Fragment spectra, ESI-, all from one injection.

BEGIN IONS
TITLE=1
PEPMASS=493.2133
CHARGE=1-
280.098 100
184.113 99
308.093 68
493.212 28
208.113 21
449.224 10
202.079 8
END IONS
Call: Ion formula C31H29N2O4-; adduct and structure open. (p = 0.96).
Peaks:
  m/z 184.113 C13H14N-
  m/z 208.113 C15H14N-
  m/z 280.098 C17H14NO3-
  m/z 308.093 C18H14NO4-
  m/z 449.224 C30H29N2O2- (loss of CO2)
  m/z 493.212 precursor

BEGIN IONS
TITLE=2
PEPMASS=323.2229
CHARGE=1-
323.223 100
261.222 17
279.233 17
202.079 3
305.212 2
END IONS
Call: Ion C19H31O4-, likely [M-H]- of C19H32O4; structure open. (p = 0.98).
Peaks:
  m/z 261.222 C18H29O- (loss of CH2O3)
  m/z 279.233 C18H31O2- (loss of CO2)
  m/z 305.212 C19H29O3- (loss of H2O)
  m/z 323.223 precursor

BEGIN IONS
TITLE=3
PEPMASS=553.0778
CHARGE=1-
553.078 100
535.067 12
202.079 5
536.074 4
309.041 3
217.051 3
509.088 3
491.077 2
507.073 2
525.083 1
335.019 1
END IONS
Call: Ion formula C30H17O11-; adduct and structure open. Likely class: Anthracenes. (p = 1.00).
Peaks:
  m/z 309.041 C17H9O6-
  m/z 491.077 C29H15O8- (loss of CH2O3)
  m/z 507.073 C29H15O9- (loss of CH2O2)
  m/z 509.088 C29H17O9- (loss of CO2)
  m/z 525.083 C29H17O10- (loss of CO)
  m/z 536.074 C30H16O10-•
  m/z 553.078 precursor

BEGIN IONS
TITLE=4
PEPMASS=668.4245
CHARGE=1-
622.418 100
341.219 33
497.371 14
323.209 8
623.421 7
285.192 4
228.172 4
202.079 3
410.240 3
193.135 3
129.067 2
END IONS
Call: Ion formula C33H58N5O9-; adduct and structure open. Likely class: Peptidomimetics. (p = 1.00).
Peaks:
  m/z 323.209 C16H27N4O3-
  m/z 622.418 C32H56N5O7- (loss of CH2O2)

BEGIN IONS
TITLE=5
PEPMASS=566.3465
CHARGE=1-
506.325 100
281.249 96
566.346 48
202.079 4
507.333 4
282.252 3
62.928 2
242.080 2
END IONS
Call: lysophosphatidylcholine; LPC 18:1; C26H52NO7P; [M+HCOO]-.
Peaks:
  m/z 281.249 C18H33O2-
  m/z 506.325 C25H49NO7P- (loss of C2H4O2)
  m/z 566.346 precursor

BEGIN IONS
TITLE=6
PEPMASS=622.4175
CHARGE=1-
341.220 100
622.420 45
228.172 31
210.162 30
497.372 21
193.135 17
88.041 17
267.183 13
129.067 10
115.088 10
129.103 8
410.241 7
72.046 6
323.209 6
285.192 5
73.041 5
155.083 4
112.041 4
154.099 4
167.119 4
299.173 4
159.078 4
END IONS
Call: Ion C32H56N5O7-, likely [M-H]- of C32H57N5O7; structure open. Likely class: Peptidomimetics. (p = 0.95).
Peaks:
  m/z 72.046 C3H6NO-
  m/z 73.041 C2H5N2O-
  m/z 88.041 C3H6NO2-
  m/z 115.088 C5H11N2O-
  m/z 129.067 C5H9N2O2-
  m/z 129.103 C6H13N2O-
  m/z 155.083 C7H11N2O2-
  m/z 193.135 C11H17N2O-
  m/z 210.162 C11H20N3O-
  m/z 228.172 C11H22N3O2-
  m/z 267.183 C13H23N4O2-
  m/z 323.209 C16H27N4O3-
  m/z 341.220 C16H29N4O4-
  m/z 410.241 C19H32N5O5-
  m/z 497.372 C26H49N4O5-
  m/z 622.420 precursor

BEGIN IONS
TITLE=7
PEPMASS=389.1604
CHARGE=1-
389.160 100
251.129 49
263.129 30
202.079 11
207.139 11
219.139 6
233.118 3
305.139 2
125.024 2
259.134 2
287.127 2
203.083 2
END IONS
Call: Ion formula C21H25O7-; adduct and structure open. (p = 0.97).
Peaks:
  m/z 207.139 C13H19O2-
  m/z 219.139 C14H19O2-
  m/z 233.118 C14H17O3-
  m/z 251.129 C14H19O4-
  m/z 263.129 C15H19O4-
  m/z 305.139 C17H21O5- (loss of C4H4O2)
  m/z 389.160 precursor

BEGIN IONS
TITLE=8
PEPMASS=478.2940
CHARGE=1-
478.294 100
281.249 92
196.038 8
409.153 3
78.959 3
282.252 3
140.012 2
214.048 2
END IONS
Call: lysophosphatidylethanolamine; LPE 18:1; C23H46NO7P; [M-H]-.
Peaks:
  m/z 196.038 C5H11NO5P-
  m/z 281.249 C18H33O2-
  m/z 478.294 precursor

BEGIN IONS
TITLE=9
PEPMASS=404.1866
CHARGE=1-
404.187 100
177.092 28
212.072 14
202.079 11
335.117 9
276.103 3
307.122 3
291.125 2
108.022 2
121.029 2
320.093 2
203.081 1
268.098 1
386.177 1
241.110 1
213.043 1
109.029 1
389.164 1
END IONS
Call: Ion C25H26NO4-, likely [M-H]- of C25H27NO4; structure open. (p = 0.85).
Peaks:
  m/z 121.029 C7H5O2-
  m/z 177.092 C11H13O2-
  m/z 212.072 C13H10NO2-
  m/z 268.098 C16H14NO3-
  m/z 276.103 C18H14NO2-
  m/z 320.093 C19H14NO4- (loss of C6H12)
  m/z 335.117 C20H17NO4-•
  m/z 404.187 precursor

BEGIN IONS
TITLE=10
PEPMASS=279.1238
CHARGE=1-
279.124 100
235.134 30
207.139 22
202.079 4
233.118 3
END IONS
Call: Ion formula C15H19O5-; adduct and structure open. (p = 1.00).
Peaks:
  m/z 207.139 C13H19O2- (loss of C2O3)
  m/z 233.118 C14H17O3- (loss of CH2O2)
  m/z 235.134 C14H19O3- (loss of CO2)
  m/z 279.124 precursor

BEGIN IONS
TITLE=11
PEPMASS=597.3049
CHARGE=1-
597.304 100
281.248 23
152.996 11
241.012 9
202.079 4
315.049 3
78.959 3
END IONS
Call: Fragments are those of a lysophosphatidylinositol. Mass fits LPI 18:1, C27H51O12P, as [M-H]-.
Peaks:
  m/z 78.959 O3P-
  m/z 152.996 C3H6O5P-
  m/z 241.012 C6H10O8P-
  m/z 281.248 C18H33O2-
  m/z 315.049 C9H16O10P-
  m/z 597.304 precursor

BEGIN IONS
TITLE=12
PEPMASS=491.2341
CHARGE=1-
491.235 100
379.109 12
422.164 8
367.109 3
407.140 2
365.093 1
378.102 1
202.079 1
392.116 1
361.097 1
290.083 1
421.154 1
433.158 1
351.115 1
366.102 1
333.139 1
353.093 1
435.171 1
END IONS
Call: Ion formula C32H31N2O3-; adduct and structure open. (p = 0.98).
Peaks:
  m/z 290.083 C18H12NO3-
  m/z 333.139 C24H17N2-
  m/z 351.115 C23H15N2O2-
  m/z 353.093 C22H13N2O3-
  m/z 361.097 C24H13N2O2-
  m/z 365.093 C23H13N2O3-
  m/z 367.109 C23H15N2O3-
  m/z 379.109 C24H15N2O3-
  m/z 407.140 C26H19N2O3- (loss of C6H12)
  m/z 422.164 C27H22N2O3-•
  m/z 435.171 C28H23N2O3- (loss of C4H8)
  m/z 491.235 precursor

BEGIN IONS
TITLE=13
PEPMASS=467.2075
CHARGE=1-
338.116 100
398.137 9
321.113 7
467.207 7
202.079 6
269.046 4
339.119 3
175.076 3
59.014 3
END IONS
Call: Ion C27H31O7-, likely [M-H]- of C27H32O7; structure open. (p = 0.94).
Peaks:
  m/z 269.046 C15H9O5-
  m/z 321.113 C20H17O4-
  m/z 338.116 C20H18O5-•
  m/z 467.207 precursor
Ranked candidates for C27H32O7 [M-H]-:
  CC(=O)OCc1c(OCC=C(C)C)c(C)cc(O)c1C(=O)c1c(O)ccc(CC=C(C)C)c1O (in silico), p=14%
  none of these, p=86%

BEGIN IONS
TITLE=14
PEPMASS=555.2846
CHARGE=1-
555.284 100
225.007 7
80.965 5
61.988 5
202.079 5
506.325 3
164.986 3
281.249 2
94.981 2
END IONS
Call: Ion formula C25H47O11S-; adduct and structure open. Likely class: Glycerolipids. (p = 1.00).
Peaks:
  m/z 80.965 HO3S-
  m/z 94.981 CH3O3S-
  m/z 164.986 C4H5O5S-
  m/z 225.007 C6H9O7S-
  m/z 281.249 C18H33O2-
  m/z 555.284 precursor

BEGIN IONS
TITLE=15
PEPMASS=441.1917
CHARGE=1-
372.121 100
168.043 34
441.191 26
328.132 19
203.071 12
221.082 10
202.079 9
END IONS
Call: Ion formula C25H29O7-; adduct and structure open. (p = 0.99).
Peaks:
  m/z 168.043 C8H8O4-•
  m/z 203.071 C12H11O3-
  m/z 221.082 C12H13O4-
  m/z 328.132 C19H20O5-•
  m/z 372.121 C20H20O7-•
  m/z 441.191 precursor

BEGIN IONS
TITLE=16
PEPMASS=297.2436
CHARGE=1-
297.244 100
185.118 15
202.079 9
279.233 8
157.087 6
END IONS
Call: Ion formula C18H33O3-; adduct and structure open. Likely class: Fatty Acyls. (p = 0.99).
Peaks:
  m/z 157.087 C8H13O3-
  m/z 185.118 C10H17O3-
  m/z 279.233 C18H31O2- (loss of H2O)
  m/z 297.244 precursor

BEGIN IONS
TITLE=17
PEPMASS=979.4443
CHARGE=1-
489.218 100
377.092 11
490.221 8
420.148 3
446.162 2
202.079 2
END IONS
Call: Ion formula C64H59N4O6-; adduct and structure open. Likely class: Prenol lipids. This ion alone may not settle the call. (p = 0.96).
Peaks:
  m/z 489.218 C32H29N2O3-

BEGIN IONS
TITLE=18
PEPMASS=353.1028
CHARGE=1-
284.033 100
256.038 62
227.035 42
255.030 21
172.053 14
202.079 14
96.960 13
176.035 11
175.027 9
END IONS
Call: Ion C20H17O6-, likely [M-H]- of C20H18O6; structure open. (p = 0.99).
Peaks:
  m/z 172.053 C11H8O2-•
  m/z 227.035 C13H7O4-
  m/z 256.038 C14H8O5-•
  m/z 284.033 C15H8O6-•

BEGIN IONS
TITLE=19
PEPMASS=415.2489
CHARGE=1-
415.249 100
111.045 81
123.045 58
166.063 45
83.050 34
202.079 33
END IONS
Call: Ion C25H35O5-, likely [M-H]- of C25H36O5; structure open. (p = 0.95).
Peaks:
  m/z 83.050 C5H7O-
  m/z 111.045 C6H7O2-
  m/z 123.045 C7H7O2-
  m/z 166.063 C9H10O3-•
  m/z 415.249 precursor
Ranked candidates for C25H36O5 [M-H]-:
  CC(C)=CCC12CC3C(CC(C(C)(C)O)C3(C)C)(C(=O)C(C(=O)C(C)C)C1=O)C2=O, p=13%
  none of these, p=87%

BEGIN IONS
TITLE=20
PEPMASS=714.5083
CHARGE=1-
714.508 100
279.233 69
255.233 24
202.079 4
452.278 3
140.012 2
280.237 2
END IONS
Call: Fragments are those of a phosphatidylethanolamine. Mass fits PE 16:0_18:2, C39H74NO8P, as [M-H]-.
Peaks:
  m/z 255.233 C16H31O2-
  m/z 279.233 C18H31O2-
  m/z 452.278 C21H43NO7P-
  m/z 714.508 precursor

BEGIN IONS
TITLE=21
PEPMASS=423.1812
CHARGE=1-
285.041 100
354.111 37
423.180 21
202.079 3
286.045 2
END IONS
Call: Ion C25H27O6-, likely [M-H]- of C25H28O6; structure open. (p = 0.97).
Peaks:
  m/z 285.041 C15H9O6-
  m/z 354.111 C20H18O6-•
  m/z 423.180 precursor

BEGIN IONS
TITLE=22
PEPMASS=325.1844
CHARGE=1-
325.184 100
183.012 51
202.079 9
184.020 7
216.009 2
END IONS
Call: Ion C18H29O3S-, likely [M-H]- of C18H30O3S; structure open. Likely class: Benzene and substituted derivatives. (p = 0.97).
Peaks:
  m/z 183.012 C8H7O3S-
  m/z 184.020 C8H8O3S-•
  m/z 325.184 precursor
Ranked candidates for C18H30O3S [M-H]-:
  4-dodecan-3-ylbenzenesulfonic acid, CCCCCCCCCC(CC)c1ccc(S(=O)(=O)O)cc1, p=17%
  4-dodecan-6-ylbenzenesulfonic acid, CCCCCCC(CCCCC)c1ccc(S(=O)(=O)O)cc1, p=12%
  4-dodecan-2-ylbenzenesulfonic acid, CCCCCCCCCCC(C)c1ccc(S(=O)(=O)O)cc1, p=6%
  Dodecylbenzenesulfonic acid, CCCCCCCCCCCCc1ccc(S(=O)(=O)O)cc1, p=5%
  none of these, p=60%

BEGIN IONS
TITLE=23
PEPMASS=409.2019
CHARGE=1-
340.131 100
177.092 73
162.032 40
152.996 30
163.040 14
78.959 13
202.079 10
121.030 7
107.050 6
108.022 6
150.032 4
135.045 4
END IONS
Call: Ion C25H29O5-, likely [M-H]- of C25H30O5; structure open. (p = 0.97).
Peaks:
  m/z 107.050 C7H7O-
  m/z 121.030 C7H5O2-
  m/z 135.045 C8H7O2-
  m/z 162.032 C9H6O3-•
  m/z 163.040 C9H7O3-
  m/z 177.092 C11H13O2-
  m/z 340.131 C20H20O5-•

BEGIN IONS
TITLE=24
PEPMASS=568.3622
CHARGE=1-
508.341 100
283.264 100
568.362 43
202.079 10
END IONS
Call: Ion formula C27H55NO9P-; adduct and structure open. Likely class: Glycerophospholipids. (p = 1.00).
Peaks:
  m/z 283.264 C18H35O2-
  m/z 508.341 C25H51NO7P- (loss of C2H4O2)
  m/z 568.362 precursor

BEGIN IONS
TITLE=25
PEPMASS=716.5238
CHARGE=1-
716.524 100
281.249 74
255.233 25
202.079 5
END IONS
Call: Ion C39H75NO8P-, likely [M-H]- of C39H76NO8P; structure open. Likely class: Glycerophospholipids. (p = 0.98).
Peaks:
  m/z 255.233 C16H31O2-
  m/z 281.249 C18H33O2-
  m/z 716.524 precursor
